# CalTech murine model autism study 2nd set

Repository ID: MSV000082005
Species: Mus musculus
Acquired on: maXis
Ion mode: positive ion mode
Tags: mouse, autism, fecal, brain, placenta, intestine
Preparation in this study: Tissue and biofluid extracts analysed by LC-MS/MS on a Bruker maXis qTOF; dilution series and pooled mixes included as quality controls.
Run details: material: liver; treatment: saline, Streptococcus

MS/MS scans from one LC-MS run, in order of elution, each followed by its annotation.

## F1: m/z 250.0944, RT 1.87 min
127.039=32 136.062=975[C5H6N5+] 137.062=65 250.095=1000[precursor].
-> Ion formula C10H12N5O3+; adduct and structure open. (p = 1.00).
Chance of each structure: Adenosine, Nc1ncnc2c1ncn2C1OC(CO)C(O)C1O as [M+H-H2O]+: 0.30; Nc1ncnc2c1ncn2C1OC(CO)=CC1O as [M+H]+: 0.07; 5-(6-aminopurin-9-yl)-3-hydroxyoxolane-2-carbaldehyde, Nc1ncnc2c1ncn2C1CC(O)C(C=O)O1 as [M+H]+: 0.05; something else: 0.58

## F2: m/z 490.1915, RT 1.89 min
120.079=82 127.039=79[C6H7O3+] 150.093=52 166.087=59[C9H12NO2+] 244.097=61[C14H14NO3+] 246.117=53 264.121=240 292.123=183 293.121=60 310.130=450[C15H20NO6+] 311.129=61[C19H19O4+] 472.182=1000[C21H30NO11+ (H2O lost)] 473.183=90 490.190=202[precursor].
-> C21H32NO12+; most likely C21H31NO12 as [M+H]+. No structure assigned. (p = 0.97).
Chance of each structure for C21H31NO12 [M+H]+: O=C(O)C(Cc1ccccc1)NCC1(O)OCC(O)C(OC2OC(CO)C(O)C(O)C2O)C1O: 0.30; O=C(O)C(Cc1ccccc1)NCC1(O)OC(CO)C(OC2OC(CO)C(O)C(O)C2O)C1O (in silico): 0.05; something else: 0.65

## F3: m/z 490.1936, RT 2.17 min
120.080=70 132.081=90[C9H10N+] 166.087=176[C9H12NO2+] 178.090=41 244.097=66[C14H14NO3+] 264.124=179[C14H18NO4+] 292.119=187[C15H18NO5+] 293.122=44 310.129=507[C15H20NO6+] 311.135=78 472.183=1000[C21H30NO11+ (H2O lost)] 473.181=181 474.184=56 490.193=153[precursor].
-> C21H32NO12+; most likely C21H31NO12 as [M+H]+. No structure assigned. (p = 0.98).
Chance of each structure for C21H31NO12 [M+H]+: O=C(O)C(Cc1ccccc1)NCC1(O)OCC(O)C(OC2OC(CO)C(O)C(O)C2O)C1O: 0.30; O=C(O)C(Cc1ccccc1)NCC1(O)OC(CO)C(OC2OC(CO)C(O)C(O)C2O)C1O (in silico): 0.05; something else: 0.65

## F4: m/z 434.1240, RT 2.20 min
76.022=141[C2H6NS+] 84.045=77[C4H6NO+] 127.040=939[C6H7O3+] 130.051=82[C5H8NO3+] 142.031=93 162.022=292[C5H8NO3S+] 179.049=1000 233.062=285[C4H13N2O9+] 271.080=74 305.081=355[C11H17N2O6S+] 308.093=694[C10H18N3O6S+] 309.097=83 359.090=105[C14H19N2O7S+ (C2H5NO2 lost)] 434.124=968[precursor].
-> C16H24N3O9S+; most likely C16H23N3O9S as [M+H]+. No structure assigned. Class: Carboxylic acids and derivatives. (p = 0.91)

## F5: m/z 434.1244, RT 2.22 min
127.040=736 162.022=245[C5H8NO3S+] 179.049=805 181.048=55 233.062=233[C4H13N2O9+] 234.068=51 253.074=67[C9H17O6S+] 271.083=192[C12H15O7+] 305.085=264 308.091=679[C10H18N3O6S+] 310.083=53 359.092=132[C14H19N2O7S+ (C2H5NO2 lost)] 432.149=53 434.121=1000[precursor].
-> C16H24N3O9S+; most likely C16H23N3O9S as [M+H]+. No structure assigned. Class: Carboxylic acids and derivatives. (p = 0.91)

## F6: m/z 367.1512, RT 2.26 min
144.081=130[C10H10N+] 146.060=165[C9H8NO+] 156.081=88[C11H10N+] 183.090=68 188.071=227[C11H10NO2+] 218.068=102[C11H10N2O3+•] 229.097=312[C13H13N2O2+] 258.111=82 276.123=117[C15H18NO4+ (C2H5NO3 lost)] 331.139=112 332.113=183[C17H18NO6+ (H2O + NH3 lost)] 349.140=1000[C17H21N2O6+ (H2O lost)] 350.145=150 367.150=652[precursor].
-> Ion formula C17H23N2O7+; adduct and structure open. (p = 1.00)

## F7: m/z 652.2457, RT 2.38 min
127.039=77[C6H7O3+] 132.080=48[C9H10N+] 166.087=72[C9H12NO2+] 244.096=56 264.124=133[C14H18NO4+] 292.117=257[C15H18NO5+] 310.091=52[C14H16NO7+] 310.130=1000[C15H20NO6+] 311.136=106[C15H21NO6+•] 472.185=227 473.185=80 634.234=729[C27H40NO16+ (H2O lost)] 635.233=197 652.246=454[precursor].
-> C27H42NO17+; most likely C27H41NO17 as [M+H]+. No structure assigned. (p = 0.95)

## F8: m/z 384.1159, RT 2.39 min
136.062=45[C5H6N5+] 162.078=169[C7H8N5+] 163.081=68 188.062=124 189.066=44 192.050=187[C6H10NO6+] 206.067=79 234.064=166 252.074=1000[C9H10N5O4+] 253.077=89 321.061=41 342.057=48 375.158=49 384.114=699[precursor].
-> [M+H]+ of C14H17N5O8. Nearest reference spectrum S-N6-succinyladenosine, O=C(O)CC(Nc1ncnc2c1ncn2C1OC(CO)C(O)C1O)C(=O)O; the fit is partial, so an isomer is as likely. Belongs to Nucleosides, nucleotides, and analogues / Purine nucleosides.

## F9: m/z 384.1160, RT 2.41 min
136.062=161[C5H6N5+] 162.077=101 188.059=274[C10H8N2O2+•] 189.067=46 192.052=98[C7H6N5O2+] 206.069=61 234.065=90 252.075=1000[C11H12N2O5+•] 253.074=126[C13H9N4O2+] 290.099=31 301.086=31 349.132=41 366.673=32 384.116=591[precursor].
-> C14H17N5O8, [M+H]+: S-N6-succinyladenosine or an isomer (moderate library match). O1C(CO)C(O)C(O)C1n1cnc2c(NC(CC(=O)O)C(=O)O)ncnc21. Belongs to Nucleosides, nucleotides, and analogues > Purine nucleosides.

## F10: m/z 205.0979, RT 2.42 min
118.066=59[C8H8N+ (C3H5NO2 lost)] 144.081=41[C10H10N+ (CH3NO2 lost)] 146.061=239[C9H8NO+ (C2H5NO lost)] 159.091=61[C10H11N2+ (CH2O2 lost)] 188.071=1000[C11H10NO2+ (NH3 lost)] 189.074=85 205.098=278[precursor].
-> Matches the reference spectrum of Tryptophan. Formula C11H12N2O2, ion [M+H]+, structure NC(Cc1c[nH]c2ccccc12)C(=O)O. Alternative with the same formula: O=C(O)CNCc1c[nH]c2ccccc12. Compound class: Organoheterocyclic compounds / Indoles and derivatives.

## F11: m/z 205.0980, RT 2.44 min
118.065=60[C8H8N+ (C3H5NO2 lost)] 144.080=65 146.060=232[C9H8NO+ (C2H5NO lost)] 147.064=34 159.092=48[C10H11N2+ (CH2O2 lost)] 188.071=1000[C11H10NO2+ (NH3 lost)] 189.074=67 205.098=292[precursor].
-> [M+H]+, C11H12N2O2, NC(Cc1c[nH]c2ccccc12)C(=O)O, Tryptophan [level 2] The isomer O=C(O)CNCc1c[nH]c2ccccc12 fits about as well. (Organoheterocyclic compounds / Indoles and derivatives)

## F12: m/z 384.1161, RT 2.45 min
136.059=59 162.076=146[C6H12NO4+] 188.056=73 192.052=74[C7H6N5O2+] 206.068=89[C8H8N5O2+] 234.062=88 252.074=1000[C9H10N5O4+] 253.078=132 384.115=772[precursor].
-> Formula C14H17N5O8, ion [M+H]+. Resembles S-N6-succinyladenosine (OC(=O)C(CC(=O)O)Nc1ncnc2c1ncn2C1OC(CO)C(O)C1O) but not peak for peak; possibly an isomer. Belongs to Purine nucleosides.

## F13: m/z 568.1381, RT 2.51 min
130.048=89 131.993=118[C3H2NO5+] 177.033=926 231.046=300 239.117=109 243.044=201 306.075=199 421.090=195 438.404=87 550.068=266 550.130=1000[C25H18F2N7O6+ (H2O lost)] 551.138=304[C25H19F2N7O6+•] 552.126=134 565.235=96.
-> Best formula C25H19F2N7O7 as [M+H]+; not identified further.

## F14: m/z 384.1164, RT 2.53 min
136.063=85[C5H6N5+ protonated adenine] 162.078=139[C7H8N5+] 188.058=114[C8H6N5O+] 192.051=98 206.068=79[C8H8N5O2+] 234.065=91 252.073=1000[C9H10N5O4+ (piece *n1cnc2c(NC(CC(=O)O)C(=O)O)ncnc21)] 253.075=96 384.115=698[precursor].
-> S-N6-succinyladenosine, C14H17N5O8, [M+H]+, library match (level 2). SMILES O=C(O)CC(Nc1ncnc2c1ncn2C1OC(CO)C(O)C1O)C(=O)O. (Purine nucleosides)

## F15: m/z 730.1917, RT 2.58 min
130.048=117 177.031=127[C5H6FN2O4+] 208.061=316 238.073=347 243.042=280 256.083=189 421.083=171 450.117=101 628.129=204[C31H20F2N5O8+] 629.134=120 694.164=202 712.179=1000[C35H25F3N7O7+ (H2O lost)] 713.185=411 730.191=653[precursor].
-> Formula C35H26F3N7O8 ([M+H]+), rings plus double bonds: 25. No structure assigned.

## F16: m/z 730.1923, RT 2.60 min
177.030=188 208.062=303 243.040=330[C12H7N2O4+] 245.056=203[C12H9N2O4+] 252.076=194 274.094=255 384.119=282 628.135=267[C24H24F2N5O13+] 658.153=191 694.177=409[C28H27F3N7O11+ (2 H2O lost)] 712.183=1000[C28H29F3N7O12+ (H2O lost)] 712.225=197 713.193=461[C28H30F3N7O12+•] 730.193=612[precursor].
-> C28H31F3N7O13+ fits the precursor and fragments; [M+H]+ of C28H30F3N7O13. Structure not assigned.

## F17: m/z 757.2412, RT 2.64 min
127.039=624[C6H7O3+] 130.053=64 145.051=110 208.063=68 225.078=123[C12H9N4O+] 238.071=61[C11H12NO5+] 244.095=83[C7H19NO6P+] 253.079=71 271.038=82 271.083=1000 272.085=69 289.090=102 325.112=127 433.134=364[C12H26N4O11P+].
-> Level 4: C24H46N4O21P+.

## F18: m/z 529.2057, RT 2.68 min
127.034=117 130.065=151[C9H8N+] 144.081=267[C10H10N+] 188.073=146 229.098=669[C13H13N2O2+] 240.102=99[C15H14NO2+] 276.124=127[C15H18NO4+] 331.129=134[C17H19N2O5+] 332.120=130[C10H22NO11+] 349.140=390[C17H21N2O6+] 511.192=1000[C23H31N2O11+ (H2O lost)] 512.194=189 513.208=115 529.207=660.
-> C23H33N2O12+; most likely C23H32N2O12 as [M+H]+. No structure assigned. (p = 0.95).
Chance of each structure for C23H32N2O12 [M+H]+: NC(Cc1c[nH]c2ccccc12)C(=O)OC1C(OC2(CO)OC(CO)C(O)C2O)OC(CO)C(O)C1O: 0.12; something else: 0.88

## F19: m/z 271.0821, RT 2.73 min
153.056=87 165.055=605[C9H9O3+] 179.072=126[C10H11O3+ (C2H4O4 lost)] 183.067=253 193.050=137[C10H9O4+ (C2H6O3 lost)] 207.067=106 223.058=78 225.076=241[C11H13O5+ (CH2O2 lost)] 235.059=219[C12H11O5+ (2 H2O lost)] 243.087=283[C11H15O6+ (CO lost)] 244.084=87 253.071=540[C12H13O6+ (H2O lost)] 254.072=86 271.081=1000[precursor].
-> Ion formula C12H15O7+; adduct and structure open. (p = 1.00)

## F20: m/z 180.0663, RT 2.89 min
80.051=34 105.033=236[C7H5O+ (C2H5NO2 lost)] 106.063=65 108.045=266[C6H6NO+ (C3H4O2 lost)] 109.046=37 134.061=251[C8H8NO+ (CH2O2 lost)] 152.072=1000[C8H10NO2+ (CO lost)] 153.074=108 180.066=995[precursor].
-> Ion formula C9H10NO3+; adduct and structure open. (p = 1.00).
Chance of each structure for C9H9NO3 [M+H]+: CC1C(=O)OCc2ccc(C=O)n21: 0.10; something else: 0.90

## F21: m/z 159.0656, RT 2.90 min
81.034=69[C5H5O+ (C2H6O3 lost)] 112.020=75 113.061=55[C6H9O2+ (CH2O2 lost)] 125.005=52 127.039=1000[C6H7O3+ (CH4O lost)] 128.045=61 131.001=52 135.044=96 141.054=245[C7H9O3+ (H2O lost)] 143.013=50 145.051=191[C6H9O4+ (CH2 lost)] 146.056=50 148.034=52 159.067=237[precursor].
-> C7H11O4+; most likely C7H10O4 as [M+H]+. No structure assigned. (p = 0.95).
Chance of each structure for C7H10O4 [M+H]+: COC1=CC(=O)OC1(C)OC (in silico): 0.10; methyl 4-methyl-2-oxooxolane-3-carboxylate, COC(=O)C1C(=O)OCC1C: 0.04; methyl 5-methyl-2-oxooxolane-3-carboxylate, COC(=O)C1CC(C)OC1=O: 0.04; something else: 0.82

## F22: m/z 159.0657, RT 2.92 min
107.994=53 112.028=274 113.058=53 124.969=40 126.025=65 127.039=1000[C6H7O3+ (CH4O lost)] 140.035=47 141.059=129 145.038=38 145.053=76 148.033=80 159.068=180.
-> Ion formula C7H11O4+; adduct and structure open. Possibly formed in the source. (p = 0.90)

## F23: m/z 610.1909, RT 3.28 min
127.040=281 141.057=203[C5H6FN4+] 142.030=128 162.055=121 208.062=322 238.076=343[C11H11FN2O3+•] 274.092=260 319.096=119 526.147=178 592.181=220[C24H27FN7O10+ (H2O lost)] 607.176=146 607.313=123 608.307=134 610.191=1000[precursor].
-> Ion C24H29FN7O11+; neutral C24H28FN7O11, RDBE 14; structure open.

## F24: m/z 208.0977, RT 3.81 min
120.081=940[C8H10N+ phenylalanine immonium] 121.083=71 162.091=596[C10H12NO+ (CH2O2 lost)] 163.093=40 166.087=1000[C9H12NO2+ (C2H2O lost)] 167.090=118 190.086=106[C11H12NO2+ (H2O lost)] 208.097=392[precursor].
-> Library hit: N-acetylphenylalanine; C11H13NO3; [M+H]+; CC(=O)NC(Cc1ccccc1)C(=O)O. Belongs to Carboxylic acids and derivatives.

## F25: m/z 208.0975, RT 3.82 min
101.026=39 120.082=1000[C8H10N+ phenylalanine immonium] 121.082=61 143.997=72 149.071=45 152.067=43 162.091=533[C10H12NO+ (CH2O2 lost)] 164.098=39 166.087=826[C9H12NO2+ (C2H2O lost)] 168.093=70 177.062=47 189.027=45 193.972=40 208.098=523[precursor].
-> [M+H]+ of N-acetylphenylalanine (C11H13NO3); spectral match. CC(=O)NC(Cc1ccccc1)C(=O)O. Compound class: Carboxylic acids and derivatives.

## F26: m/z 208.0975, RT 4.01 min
106.064=129 108.045=254[C6H6NO+] 109.050=27 134.060=799[C8H8NO+ (C3H6O2 lost)] 135.063=59 136.075=93[C8H10NO+ (C3H4O2 lost)] 152.070=119[C8H10NO2+ (C3H4O lost)] 163.027=25 177.058=39 180.066=243[C9H10NO3+ (C2H4 lost)] 180.102=501[C10H14NO2+ (CO lost)] 181.105=86 190.051=25 208.097=1000[precursor].
-> Ion formula C11H14NO3+; adduct and structure open. (p = 1.00)

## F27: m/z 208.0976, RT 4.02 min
106.065=76[C7H8N+] 108.045=171[C6H6NO+] 134.060=544[C8H8NO+ (C3H6O2 lost)] 135.065=49 136.075=87 152.070=175[C8H10NO2+ (C3H4O lost)] 180.065=123 180.102=585[C10H14NO2+ (CO lost)] 181.105=20 190.051=18 208.097=1000[precursor].
-> Ion formula C11H14NO3+; adduct and structure open. (p = 1.00)

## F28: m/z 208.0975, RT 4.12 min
120.090=97 132.082=117 133.087=138 134.061=90[C8H8NO+ (C3H6O2 lost)] 134.096=459[C9H12N+ (C2H2O3 lost)] 146.059=100 146.084=76 162.091=1000[C10H12NO+ (CH2O2 lost)] 163.098=135 168.030=86 180.101=427 182.122=83 190.084=245 208.097=800[precursor].
-> Ion formula C11H14NO3+; adduct and structure open. (p = 0.99)

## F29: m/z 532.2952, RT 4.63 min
126.022=314[C2H8NO3S+] 196.028=109[C5H10NO5S+] 208.068=314 335.236=194 353.251=163[C21H37O2S+] 460.253=229[C26H38NO4S+ (H8O4 lost)] 462.262=140 478.270=443 496.273=1000[C26H42NO6S+ (2 H2O lost)] 497.273=220 498.277=119 514.286=311[C26H44NO7S+ (H2O lost)] 515.278=114 532.298=295.
-> C26H46NO8S+; most likely C26H45NO8S as [M+H]+. No structure assigned. Class: Steroids and steroid derivatives. (p = 0.92)

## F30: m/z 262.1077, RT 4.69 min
157.030=100 168.974=110 174.093=86[C11H12NO+ (C3H4O3 lost)] 181.090=110[C13H11N+•] 182.062=107 187.028=90 188.107=110[C12H14NO+ (C2H2O3 lost)] 204.995=224 213.007=117 216.102=1000[C13H14NO2+ (CH2O2 lost)] 217.117=138 249.034=107 258.090=103 262.106=297[precursor].
-> Ion formula C14H16NO4+; adduct and structure open. (p = 0.90)

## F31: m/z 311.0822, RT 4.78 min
92.049=46[C6H6N+] 108.045=65[C6H6NO+] 154.061=30[C6H8N3O2+] 155.069=25 156.012=226[C6H6NO2S+] 156.077=393[C6H10N3O2+] 157.079=13 173.060=28 218.025=65[C9H6N4OS+•] 230.077=15 245.104=54[C12H13N4O2+ (H2O2S lost)] 311.082=1000[precursor].
-> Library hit: Sulfadimethoxine; C12H14N4O4S; [M+H]+; COc1cc(NS(=O)(=O)c2ccc(N)cc2)nc(OC)n1. Ambiguous: Sulfadoxine (COc1ncnc(NS(=O)(=O)c2ccc(N)cc2)c1OC) fits too. Belongs to Benzene and substituted derivatives.

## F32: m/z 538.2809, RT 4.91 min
148.003=745 337.250=93[C22H34NaO+] 462.267=115 480.279=184[C26H42NO5S+ (H3NaO2 lost)] 484.254=150 490.250=103 499.253=110 499.756=88 500.215=95 502.259=255 518.226=232 520.270=274[C26H43NNaO6S+ (H2O lost)] 536.235=296 538.284=1000[precursor].
-> C26H45NNaO7S+; most likely C26H45NO7S as [M+Na]+. No structure assigned. Class: Steroids and steroid derivatives. (p = 0.97)

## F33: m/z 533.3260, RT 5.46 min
126.022=93[C2H8NO3S+] 208.064=101[C7H14NO4S+] 227.142=92 319.244=101[C24H31+] 337.253=256 338.259=106 462.267=1000[C26H40NO4S+ (H9NO3 lost)] 463.271=233 480.281=279[C26H42NO5S+ (2 H2O + NH3 lost)] 498.287=433[C26H44NO6S+ (H2O + NH3 lost)] 499.294=110 516.299=387[C26H46NO7S+ (NH3 lost)] 517.303=120 533.324=100[precursor].
-> Tentative: Taurocholic acid (C26H45NO7S, [M+NH4]+), C(CNC(=O)CCC(C)C1CCC2C3C(O)CC4CC(O)CCC4(C)C3CC(O)C12C)S(=O)(=O)O, or a close isomer. Compound class: Lipids and lipid-like molecules > Steroids and steroid derivatives.
